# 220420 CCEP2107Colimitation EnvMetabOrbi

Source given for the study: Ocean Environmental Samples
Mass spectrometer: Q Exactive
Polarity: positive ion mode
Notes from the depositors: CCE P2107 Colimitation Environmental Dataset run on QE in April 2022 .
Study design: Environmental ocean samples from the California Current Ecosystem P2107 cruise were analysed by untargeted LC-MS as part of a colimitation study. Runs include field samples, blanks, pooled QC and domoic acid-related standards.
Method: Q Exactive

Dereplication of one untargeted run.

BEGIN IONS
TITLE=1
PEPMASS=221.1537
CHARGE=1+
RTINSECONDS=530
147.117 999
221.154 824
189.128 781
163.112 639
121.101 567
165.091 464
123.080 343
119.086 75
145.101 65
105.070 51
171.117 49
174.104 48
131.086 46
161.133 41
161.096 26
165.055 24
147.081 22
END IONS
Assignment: Ion formula C14H21O2+; adduct and structure open. (p = 1.00).
Peak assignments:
  105.070 C8H9+
  119.086 C9H11+
  121.101 C9H13+
  123.080 C8H11O+
  131.086 C10H11+
  147.117 C11H15+
  161.133 C12H17+
  163.112 C11H15O+
  165.091 C10H13O2+
  171.117 C13H15+
  189.128 C13H17O+
  221.154 C14H21O2+ (precursor)

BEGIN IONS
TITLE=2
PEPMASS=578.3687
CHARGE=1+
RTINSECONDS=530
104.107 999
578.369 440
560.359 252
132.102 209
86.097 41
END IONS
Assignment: Ion formula probably C32H52NO8+. (p = 0.52).
Peak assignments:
  86.097 C5H12N+
  104.107 C5H14NO+
  132.102 C6H14NO2+
  560.359 C32H50NO7+
  578.369 C32H52NO8+ (precursor)

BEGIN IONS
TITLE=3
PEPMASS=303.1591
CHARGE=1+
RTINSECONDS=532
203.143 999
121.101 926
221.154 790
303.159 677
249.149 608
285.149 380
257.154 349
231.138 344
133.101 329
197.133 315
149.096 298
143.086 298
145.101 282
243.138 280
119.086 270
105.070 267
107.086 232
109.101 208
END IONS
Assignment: Ion formula C18H23O4+; adduct and structure open. (p = 0.99).
Peak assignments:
  105.070 C8H9+
  107.086 C8H11+
  109.101 C8H13+
  119.086 C9H11+
  121.101 C9H13+
  133.101 C10H13+
  143.086 C11H11+
  149.096 C10H13O+
  197.133 C15H17+
  203.143 C14H19O+
  221.154 C14H21O2+
  231.138 C15H19O2+
  243.138 C16H19O2+
  249.149 C15H21O3+
  257.154 C17H21O2+
  285.149 C18H21O3+
  303.159 C18H23O4+ (precursor)

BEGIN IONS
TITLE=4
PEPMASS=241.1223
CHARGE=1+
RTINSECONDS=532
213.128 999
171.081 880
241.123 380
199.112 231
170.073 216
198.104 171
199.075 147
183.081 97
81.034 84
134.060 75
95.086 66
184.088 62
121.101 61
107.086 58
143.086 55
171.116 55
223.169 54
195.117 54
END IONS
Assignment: Ion formula C16H17O2+; adduct and structure open. (p = 1.00).
Peak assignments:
  81.034 C5H5O+
  95.086 C7H11+
  107.086 C8H11+
  121.101 C9H13+
  143.086 C11H11+
  170.073 C12H10O+•
  171.081 C12H11O+
  171.116 C13H15+
  183.081 C13H11O+
  195.117 C15H15+
  198.104 C14H14O+•
  199.075 C13H11O2+
  199.112 C14H15O+
  213.128 C15H17O+
  241.123 C16H17O2+ (precursor)

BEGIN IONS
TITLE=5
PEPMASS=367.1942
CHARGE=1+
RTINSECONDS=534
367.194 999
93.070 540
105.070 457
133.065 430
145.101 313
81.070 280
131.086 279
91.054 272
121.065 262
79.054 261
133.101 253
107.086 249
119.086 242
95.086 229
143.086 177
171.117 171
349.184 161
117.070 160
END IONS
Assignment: Formula C20H30O4S ([M+H]+), rings plus double bonds: 6. No structure assigned.
Peak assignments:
  79.054 C6H7+
  81.070 C6H9+
  91.054 C7H7+
  93.070 C7H9+
  95.086 C7H11+
  105.070 C8H9+
  107.086 C8H11+
  117.070 C9H9+
  119.086 C9H11+
  121.065 C8H9O+
  131.086 C10H11+
  133.065 C9H9O+
  133.101 C10H13+
  143.086 C11H11+
  171.117 C13H15+
  349.184 C20H29O3S+
  367.194 C20H31O4S+ (precursor)

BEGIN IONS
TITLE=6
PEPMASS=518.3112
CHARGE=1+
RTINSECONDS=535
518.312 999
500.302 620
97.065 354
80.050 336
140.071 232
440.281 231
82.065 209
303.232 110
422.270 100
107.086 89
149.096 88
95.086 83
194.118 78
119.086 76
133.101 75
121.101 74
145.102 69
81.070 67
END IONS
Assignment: Ion formula C29H44NO7+; adduct and structure open. (p = 0.97).
Peak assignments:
  80.050 C5H6N+
  81.070 C6H9+
  82.065 C5H8N+
  95.086 C7H11+
  97.065 C6H9O+
  107.086 C8H11+
  119.086 C9H11+
  121.101 C9H13+
  133.101 C10H13+
  140.071 C7H10NO2+
  149.096 C10H13O+
  194.118 C11H16NO2+
  303.232 C20H31O2+
  422.270 C27H36NO3+
  440.281 C27H38NO4+
  500.302 C29H42NO6+
  518.312 C29H44NO7+ (precursor)

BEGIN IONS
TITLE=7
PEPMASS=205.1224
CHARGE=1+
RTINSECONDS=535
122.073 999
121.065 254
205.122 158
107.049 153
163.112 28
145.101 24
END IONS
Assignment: Ion formula C13H17O2+; adduct and structure open. (p = 1.00).
Peak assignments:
  107.049 C7H7O+
  121.065 C8H9O+
  122.073 C8H10O+•
  205.122 C13H17O2+ (precursor)

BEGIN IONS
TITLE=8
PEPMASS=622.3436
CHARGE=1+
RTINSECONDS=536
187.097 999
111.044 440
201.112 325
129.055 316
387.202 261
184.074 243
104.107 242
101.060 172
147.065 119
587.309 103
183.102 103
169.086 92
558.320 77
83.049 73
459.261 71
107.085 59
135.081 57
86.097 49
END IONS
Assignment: Ion formula C29H52NO13+; adduct and structure open. (p = 0.99).
Peak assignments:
  83.049 C5H7O+
  101.060 C5H9O2+
  107.085 C8H11+
  111.044 C6H7O2+
  129.055 C6H9O3+
  135.081 C9H11O+
  147.065 C6H11O4+
  169.086 C9H13O3+
  183.102 C10H15O3+
  184.074 C9H12O4+•
  187.097 C9H15O4+
  201.112 C10H17O4+
  387.202 C19H31O8+
  459.261 C23H39O9+

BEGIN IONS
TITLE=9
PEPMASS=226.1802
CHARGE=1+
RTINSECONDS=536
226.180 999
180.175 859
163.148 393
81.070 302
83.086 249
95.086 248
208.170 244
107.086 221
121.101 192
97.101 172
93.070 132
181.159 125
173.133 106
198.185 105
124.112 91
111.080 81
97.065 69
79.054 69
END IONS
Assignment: Level 3: related to the [M+H-H2O]+ ion of Brassylic acid, O=C(O)CCCCCCCCCCCC(=O)O, with +HN -O (-0.9840 Da). That gives C13H24NO2+. Suggests O replaced by NH (such as acid to amide). The formula is firmer than the structure.
Peak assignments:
  79.054 C6H7+
  81.070 C6H9+
  83.086 C6H11+
  93.070 C7H9+
  95.086 C7H11+
  97.065 C6H9O+
  97.101 C7H13+
  107.086 C8H11+
  111.080 C7H11O+
  121.101 C9H13+
  124.112 C8H14N+
  163.148 C12H19+
  173.133 C13H17+
  180.175 C12H22N+
  181.159 C12H21O+
  208.170 C13H22NO+
  226.180 C13H24NO2+ (precursor)

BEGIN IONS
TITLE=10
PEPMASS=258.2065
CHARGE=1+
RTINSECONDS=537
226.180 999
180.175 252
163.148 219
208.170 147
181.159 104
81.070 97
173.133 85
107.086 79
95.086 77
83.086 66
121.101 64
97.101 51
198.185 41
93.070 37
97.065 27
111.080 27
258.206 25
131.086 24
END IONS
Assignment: Ion formula C14H28NO3+; adduct and structure open. Likely class: Fatty Acyls. (p = 1.00).
Peak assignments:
  81.070 C6H9+
  83.086 C6H11+
  95.086 C7H11+
  97.101 C7H13+
  107.086 C8H11+
  121.101 C9H13+
  163.148 C12H19+
  173.133 C13H17+
  180.175 C12H22N+
  181.159 C12H21O+
  198.185 C12H24NO+
  208.170 C13H22NO+
  226.180 C13H24NO2+
  258.206 C14H28NO3+ (precursor)

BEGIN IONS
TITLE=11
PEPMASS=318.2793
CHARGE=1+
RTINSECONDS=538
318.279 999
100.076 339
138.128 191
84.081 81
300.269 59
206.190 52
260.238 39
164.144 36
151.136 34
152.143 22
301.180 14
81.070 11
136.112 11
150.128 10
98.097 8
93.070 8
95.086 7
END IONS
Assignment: Ion formula C21H36NO+; adduct and structure open. (p = 0.99).
Peak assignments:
  84.081 C5H10N+
  100.076 C5H10NO+
  138.128 C9H16N+
  152.143 C10H18N+
  164.144 C11H18N+
  206.190 C14H24N+
  260.238 C18H30N+
  300.269 C21H34N+
  318.279 C21H36NO+ (precursor)

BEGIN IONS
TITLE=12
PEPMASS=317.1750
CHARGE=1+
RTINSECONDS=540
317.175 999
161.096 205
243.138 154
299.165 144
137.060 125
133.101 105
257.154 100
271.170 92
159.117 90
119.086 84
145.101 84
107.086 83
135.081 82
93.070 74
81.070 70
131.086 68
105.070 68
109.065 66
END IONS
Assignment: Ion formula C19H25O4+; adduct and structure open. (p = 1.00).
Peak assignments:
  81.070 C6H9+
  93.070 C7H9+
  105.070 C8H9+
  107.086 C8H11+
  109.065 C7H9O+
  119.086 C9H11+
  131.086 C10H11+
  133.101 C10H13+
  135.081 C9H11O+
  137.060 C8H9O2+
  159.117 C12H15+
  161.096 C11H13O+
  243.138 C16H19O2+
  257.154 C17H21O2+
  271.170 C18H23O2+
  299.165 C19H23O3+
  317.175 C19H25O4+ (precursor)

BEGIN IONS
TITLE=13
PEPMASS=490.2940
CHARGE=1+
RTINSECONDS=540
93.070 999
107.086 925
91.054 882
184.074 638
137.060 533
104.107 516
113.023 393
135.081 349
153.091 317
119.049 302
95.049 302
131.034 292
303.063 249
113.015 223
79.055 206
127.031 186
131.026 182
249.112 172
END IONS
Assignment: LPC 16:3, C24H44NO7P, [M+H]+; lysophosphatidylcholine by its class-specific fragments.
Peak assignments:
  79.055 C6H7+
  91.054 C7H7+
  93.070 C7H9+
  95.049 C6H7O+
  104.107 C5H14NO+
  107.086 C8H11+
  113.023 C5H5O3+
  119.049 C8H7O+
  131.034 C5H7O4+
  135.081 C9H11O+
  137.060 C8H9O2+
  153.091 C9H13O2+
  184.074 C5H15NO4P+
  249.112 C14H17O4+

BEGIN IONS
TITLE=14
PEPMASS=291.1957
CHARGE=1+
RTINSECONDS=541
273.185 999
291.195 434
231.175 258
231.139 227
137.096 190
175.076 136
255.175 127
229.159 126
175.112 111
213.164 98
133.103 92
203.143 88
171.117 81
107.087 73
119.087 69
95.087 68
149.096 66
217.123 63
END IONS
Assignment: C18H27O3+; most likely C18H26O3 as [M+H]+. No structure assigned. (p = 0.95).
Peak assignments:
  137.096 C9H13O+
  149.096 C10H13O+
  171.117 C13H15+
  175.076 C11H11O2+
  175.112 C12H15O+
  203.143 C14H19O+
  213.164 C16H21+
  217.123 C14H17O2+
  229.159 C16H21O+
  231.139 C15H19O2+
  231.175 C16H23O+
  255.175 C18H23O+
  273.185 C18H25O2+
  291.195 C18H27O3+ (precursor)

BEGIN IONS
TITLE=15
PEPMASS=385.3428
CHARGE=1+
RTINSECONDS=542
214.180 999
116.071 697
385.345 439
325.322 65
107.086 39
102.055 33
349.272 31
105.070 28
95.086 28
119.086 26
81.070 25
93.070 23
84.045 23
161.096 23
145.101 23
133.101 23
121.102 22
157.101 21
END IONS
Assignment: C22H45N2O3+; most likely C22H44N2O3 as [M+H]+. No structure assigned. Likely class: Organonitrogen compounds. (p = 0.96).
Peak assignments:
  116.071 C5H10NO2+
  214.180 C12H24NO2+
  325.322 C20H41N2O+
  385.345 C22H45N2O3+ (precursor)

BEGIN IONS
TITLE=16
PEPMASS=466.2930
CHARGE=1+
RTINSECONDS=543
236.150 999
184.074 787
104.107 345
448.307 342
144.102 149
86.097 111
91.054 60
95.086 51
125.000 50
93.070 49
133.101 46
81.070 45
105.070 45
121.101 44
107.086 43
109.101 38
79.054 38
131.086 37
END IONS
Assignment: lysophosphatidylcholine; LPC 14:1; C22H44NO7P; [M+H]+.
Peak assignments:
  81.070 C6H9+
  86.097 C5H12N+
  91.054 C7H7+
  93.070 C7H9+
  95.086 C7H11+
  104.107 C5H14NO+
  105.070 C8H9+
  107.086 C8H11+
  121.101 C9H13+
  125.000 C2H6O4P+
  133.101 C10H13+
  144.102 C7H14NO2+
  184.074 C5H15NO4P+

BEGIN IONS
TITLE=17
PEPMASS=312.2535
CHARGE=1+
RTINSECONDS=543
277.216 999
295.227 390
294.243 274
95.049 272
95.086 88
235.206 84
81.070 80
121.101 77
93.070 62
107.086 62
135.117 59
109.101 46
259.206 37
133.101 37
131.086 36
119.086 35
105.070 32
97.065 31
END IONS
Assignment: Ion formula C18H34NO3+; adduct and structure open. (p = 1.00).
Peak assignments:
  81.070 C6H9+
  93.070 C7H9+
  95.049 C6H7O+
  95.086 C7H11+
  107.086 C8H11+
  109.101 C8H13+
  121.101 C9H13+
  135.117 C10H15+
  235.206 C16H27O+
  277.216 C18H29O2+
  294.243 C18H32NO2+
  295.227 C18H31O3+

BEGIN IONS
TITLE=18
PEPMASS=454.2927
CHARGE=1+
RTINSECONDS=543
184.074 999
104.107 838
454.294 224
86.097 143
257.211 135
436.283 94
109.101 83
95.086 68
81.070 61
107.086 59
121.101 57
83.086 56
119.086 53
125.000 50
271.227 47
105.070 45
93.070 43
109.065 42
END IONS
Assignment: Fragments are those of a lysophosphatidylcholine. Mass fits LPC 13:0, C21H44NO7P, as [M+H]+.
Peak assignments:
  81.070 C6H9+
  83.086 C6H11+
  86.097 C5H12N+
  93.070 C7H9+
  95.086 C7H11+
  104.107 C5H14NO+
  105.070 C8H9+
  107.086 C8H11+
  109.065 C7H9O+
  109.101 C8H13+
  119.086 C9H11+
  121.101 C9H13+
  125.000 C2H6O4P+
  184.074 C5H15NO4P+
  257.211 C15H29O3+
  271.227 C16H31O3+
  436.283 C21H43NO6P+
  454.294 C21H45NO7P+ (precursor)

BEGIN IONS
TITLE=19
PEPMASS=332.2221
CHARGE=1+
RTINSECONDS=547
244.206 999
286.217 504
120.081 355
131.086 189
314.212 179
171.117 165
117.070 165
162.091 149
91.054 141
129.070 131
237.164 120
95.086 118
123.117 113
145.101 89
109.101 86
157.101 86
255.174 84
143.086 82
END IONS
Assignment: Ion formula C20H30NO3+; adduct and structure open. (p = 1.00).
Peak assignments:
  91.054 C7H7+
  95.086 C7H11+
  109.101 C8H13+
  117.070 C9H9+
  120.081 C8H10N+
  123.117 C9H15+
  129.070 C10H9+
  131.086 C10H11+
  143.086 C11H11+
  157.101 C12H13+
  162.091 C10H12NO+
  171.117 C13H15+
  237.164 C18H21+
  244.206 C17H26N+
  255.174 C18H23O+
  286.217 C19H28NO+
  314.212 C20H28NO2+

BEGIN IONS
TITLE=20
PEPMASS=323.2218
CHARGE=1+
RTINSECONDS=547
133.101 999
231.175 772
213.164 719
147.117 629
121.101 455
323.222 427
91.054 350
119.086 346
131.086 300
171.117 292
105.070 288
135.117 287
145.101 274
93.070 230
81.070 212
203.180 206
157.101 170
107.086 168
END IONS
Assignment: Ion formula C19H31O4+; adduct and structure open. (p = 1.00).
Peak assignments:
  81.070 C6H9+
  91.054 C7H7+
  93.070 C7H9+
  105.070 C8H9+
  107.086 C8H11+
  119.086 C9H11+
  121.101 C9H13+
  131.086 C10H11+
  133.101 C10H13+
  135.117 C10H15+
  147.117 C11H15+
  157.101 C12H13+
  171.117 C13H15+
  203.180 C15H23+
  213.164 C16H21+
  231.175 C16H23O+
  323.222 C19H31O4+ (precursor)

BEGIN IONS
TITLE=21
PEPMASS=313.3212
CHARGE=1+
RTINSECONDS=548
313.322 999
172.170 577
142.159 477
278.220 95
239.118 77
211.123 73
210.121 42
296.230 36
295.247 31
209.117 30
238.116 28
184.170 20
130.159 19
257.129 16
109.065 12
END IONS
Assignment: C19H41N2O+; most likely C19H40N2O as [M+H]+. No structure assigned. Likely class: Carboxylic acids and derivatives. (p = 0.96).
Possible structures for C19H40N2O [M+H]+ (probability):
  0.10 CCCCCCCCNCCC(=O)NCCCCCCCC (in silico)
  0.90 other
Peak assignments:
  142.159 C9H20N+
  172.170 C10H22NO+
  313.322 C19H41N2O+ (precursor)

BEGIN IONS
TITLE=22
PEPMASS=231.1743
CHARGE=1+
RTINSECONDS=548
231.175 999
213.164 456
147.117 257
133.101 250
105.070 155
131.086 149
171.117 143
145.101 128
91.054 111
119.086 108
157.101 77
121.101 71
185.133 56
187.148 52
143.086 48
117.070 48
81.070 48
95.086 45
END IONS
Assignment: Ion formula C16H23O+; adduct and structure open. (p = 1.00).
Peak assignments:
  81.070 C6H9+
  91.054 C7H7+
  95.086 C7H11+
  105.070 C8H9+
  117.070 C9H9+
  119.086 C9H11+
  121.101 C9H13+
  131.086 C10H11+
  133.101 C10H13+
  143.086 C11H11+
  147.117 C11H15+
  157.101 C12H13+
  171.117 C13H15+
  185.133 C14H17+
  187.148 C14H19+
  213.164 C16H21+
  231.175 C16H23O+ (precursor)

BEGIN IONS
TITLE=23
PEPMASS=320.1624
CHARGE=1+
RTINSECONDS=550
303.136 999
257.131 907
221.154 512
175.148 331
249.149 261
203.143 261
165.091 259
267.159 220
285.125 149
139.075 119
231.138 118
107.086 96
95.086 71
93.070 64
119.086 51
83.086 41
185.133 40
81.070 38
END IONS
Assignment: Ion formula C15H27ClNO4+; adduct and structure open. (p = 0.99).
Peak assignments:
  83.086 C6H11+
  93.070 C7H9+
  95.086 C7H11+
  107.086 C8H11+
  119.086 C9H11+
  139.075 C8H11O2+
  165.091 C10H13O2+
  175.148 C13H19+
  203.143 C14H19O+
  221.154 C14H21O2+
  257.131 C14H22ClO2+
  285.125 C15H22ClO3+
  303.136 C15H24ClO4+

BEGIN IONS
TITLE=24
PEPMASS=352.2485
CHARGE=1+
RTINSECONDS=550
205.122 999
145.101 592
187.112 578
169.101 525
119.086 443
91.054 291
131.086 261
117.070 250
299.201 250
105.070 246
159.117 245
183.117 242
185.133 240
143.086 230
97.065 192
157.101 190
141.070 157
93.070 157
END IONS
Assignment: C20H34NO4+; most likely C20H30O4 as [M+NH4]+. No structure assigned. (p = 0.99).
Peak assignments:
  91.054 C7H7+
  93.070 C7H9+
  97.065 C6H9O+
  105.070 C8H9+
  117.070 C9H9+
  119.086 C9H11+
  131.086 C10H11+
  141.070 C11H9+
  143.086 C11H11+
  157.101 C12H13+
  159.117 C12H15+
  169.101 C13H13+
  183.117 C14H15+
  185.133 C14H17+
  187.112 C13H15O+
  205.122 C13H17O2+
  299.201 C20H27O2+

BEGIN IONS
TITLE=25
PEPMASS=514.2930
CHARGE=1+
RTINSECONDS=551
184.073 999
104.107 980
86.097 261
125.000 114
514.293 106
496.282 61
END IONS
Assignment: lysophosphatidylcholine; LPC 18:5; C26H44NO7P; [M+H]+. Double-bond position and branching are not determined.
Peak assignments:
  86.097 C5H12N+
  104.107 C5H14NO+
  125.000 C2H6O4P+
  184.073 C5H15NO4P+
  496.282 C26H43NO6P+
  514.293 C26H45NO7P+ (precursor)

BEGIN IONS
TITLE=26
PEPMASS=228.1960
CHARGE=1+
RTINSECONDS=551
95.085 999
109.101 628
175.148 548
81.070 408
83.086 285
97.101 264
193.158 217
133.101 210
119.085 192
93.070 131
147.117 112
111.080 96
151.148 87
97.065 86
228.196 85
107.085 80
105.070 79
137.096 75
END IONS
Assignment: Ion formula C13H26NO2+; adduct and structure open. Likely class: Fatty Acyls. (p = 1.00).
Peak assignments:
  81.070 C6H9+
  83.086 C6H11+
  93.070 C7H9+
  95.085 C7H11+
  97.065 C6H9O+
  97.101 C7H13+
  105.070 C8H9+
  107.085 C8H11+
  109.101 C8H13+
  111.080 C7H11O+
  119.085 C9H11+
  133.101 C10H13+
  147.117 C11H15+
  151.148 C11H19+
  175.148 C13H19+
  193.158 C13H21O+
  228.196 C13H26NO2+ (precursor)

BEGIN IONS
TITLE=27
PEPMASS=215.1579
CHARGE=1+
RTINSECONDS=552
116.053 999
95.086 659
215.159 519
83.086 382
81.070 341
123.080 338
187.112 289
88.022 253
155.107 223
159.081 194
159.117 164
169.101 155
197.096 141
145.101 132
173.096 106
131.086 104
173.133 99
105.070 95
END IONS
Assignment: C11H23N2S+; most likely C11H22N2S as [M+H]+. No structure assigned. (p = 0.96).
Peak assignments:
  81.070 C6H9+
  83.086 C6H11+
  88.022 C3H6NS+
  95.086 C7H11+
  105.070 C8H9+
  116.053 C5H10NS+
  215.159 C11H23N2S+ (precursor)

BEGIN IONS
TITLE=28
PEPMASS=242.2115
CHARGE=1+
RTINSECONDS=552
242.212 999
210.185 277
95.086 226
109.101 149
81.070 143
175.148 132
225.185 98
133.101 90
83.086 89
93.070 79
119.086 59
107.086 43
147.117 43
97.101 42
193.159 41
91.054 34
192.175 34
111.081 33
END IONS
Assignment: Ion formula C14H28NO2+; adduct and structure open. (p = 1.00).
Peak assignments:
  81.070 C6H9+
  83.086 C6H11+
  91.054 C7H7+
  93.070 C7H9+
  95.086 C7H11+
  97.101 C7H13+
  107.086 C8H11+
  109.101 C8H13+
  111.081 C7H11O+
  119.086 C9H11+
  133.101 C10H13+
  147.117 C11H15+
  175.148 C13H19+
  192.175 C13H22N+
  193.159 C13H21O+
  210.185 C13H24NO+
  225.185 C14H25O2+
  242.212 C14H28NO2+ (precursor)

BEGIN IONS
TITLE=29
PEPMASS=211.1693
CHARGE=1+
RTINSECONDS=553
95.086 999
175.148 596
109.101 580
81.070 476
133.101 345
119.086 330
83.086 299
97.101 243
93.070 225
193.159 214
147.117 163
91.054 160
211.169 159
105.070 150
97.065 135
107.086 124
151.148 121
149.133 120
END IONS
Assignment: Level 3: related to the [M+H-H2O]+ ion of 3-hydroxylauric acid, CCCCCCCCCC(O)CC(=O)O, with +C (+12.0000 Da). Ion formula C13H23O2+. The link is tentative.
Peak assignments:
  81.070 C6H9+
  83.086 C6H11+
  91.054 C7H7+
  93.070 C7H9+
  95.086 C7H11+
  97.065 C6H9O+
  97.101 C7H13+
  105.070 C8H9+
  107.086 C8H11+
  109.101 C8H13+
  133.101 C10H13+
  147.117 C11H15+
  149.133 C11H17+
  151.148 C11H19+
  175.148 C13H19+
  193.159 C13H21O+
  211.169 C13H23O2+ (precursor)
